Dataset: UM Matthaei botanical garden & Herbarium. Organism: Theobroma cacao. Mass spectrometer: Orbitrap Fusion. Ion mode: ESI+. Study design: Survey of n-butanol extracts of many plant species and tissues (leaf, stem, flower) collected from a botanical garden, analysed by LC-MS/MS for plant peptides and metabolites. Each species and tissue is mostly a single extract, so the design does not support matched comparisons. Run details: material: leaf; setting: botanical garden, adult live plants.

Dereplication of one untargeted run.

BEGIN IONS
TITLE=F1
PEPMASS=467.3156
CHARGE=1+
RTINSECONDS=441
467.3162 62 precursor
449.3052 26 C30H41O3+
423.3258 13 C29H43O2+
421.3100 100 C29H41O2+
403.2996 21 C29H39O+
233.1898 13 C16H25O+
219.1743 15 C15H23O+
217.1587 17 C15H21O+
201.1274 14 C14H17O+
199.1481 12 C15H19+
187.1482 12 C14H19+
183.1168 12 C14H15+
177.1273 11 C12H17O+
159.1167 10 C12H15+
END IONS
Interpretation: Composition C30H43O4+; not identified further.

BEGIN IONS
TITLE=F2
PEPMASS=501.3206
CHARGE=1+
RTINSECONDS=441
465.3043 19
455.3179 99
441.3001 34 C28H41O4+
437.3076 51
419.2955 36 C29H39O2+
413.3067 29 C27H41O3+
409.3115 71 C28H41O2+
395.2964 23
201.1646 26 C15H21+
193.1210 37
189.1643 29 C14H21+
187.1481 100 C14H19+
177.1643 24 C13H21+
161.1329 18 C12H17+
END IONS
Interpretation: C30H45O6+; most likely C30H44O6 as [M+H]+. No structure assigned.

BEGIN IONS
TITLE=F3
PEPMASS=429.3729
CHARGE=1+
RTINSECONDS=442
429.3727 52 precursor
233.1536 4 C15H21O2+
219.1380 9 C14H19O2+
205.1223 12 C13H17O2+
191.1067 10 C12H15O2+
177.0910 9 C11H13O2+
175.1119 6 C12H15O+
165.0910 100 C10H13O2+
163.1117 17 C11H15O+
149.0961 6 C10H13O+
95.0859 4 C7H11+
85.1017 7 C6H13+
71.0862 10 C5H11+
57.0707 10 C4H9+
END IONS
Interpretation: Composition C29H49O2+; not identified further. Class: Prenol lipids.

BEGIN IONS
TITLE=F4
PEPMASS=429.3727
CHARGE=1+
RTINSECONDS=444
429.3726 54 precursor
233.1536 5 C15H21O2+
219.1380 10 C14H19O2+
205.1224 13 C13H17O2+
191.1067 11 C12H15O2+
177.0910 10 C11H13O2+
175.1118 6 C12H15O+
165.0910 100 C10H13O2+
163.1117 20 C11H15O+
149.0961 7 C10H13O+
95.0859 4 C7H11+
85.1017 6 C6H13+
71.0862 8 C5H11+
57.0707 11 C4H9+
END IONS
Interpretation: Composition C29H49O2+; not identified further.

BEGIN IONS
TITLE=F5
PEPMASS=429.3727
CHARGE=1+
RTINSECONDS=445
429.3729 49 precursor
233.1534 5 C15H21O2+
219.1381 8 C14H19O2+
205.1223 12 C13H17O2+
191.1068 10 C12H15O2+
177.0910 8 C11H13O2+
175.1115 6 C12H15O+
165.0910 100 C10H13O2+
163.1117 18 C11H15O+
149.0963 7 C10H13O+
95.0860 4 C7H11+
85.1017 7 C6H13+
71.0862 9 C5H11+
57.0707 10 C4H9+
END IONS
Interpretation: Composition C29H49O2+; not identified further.
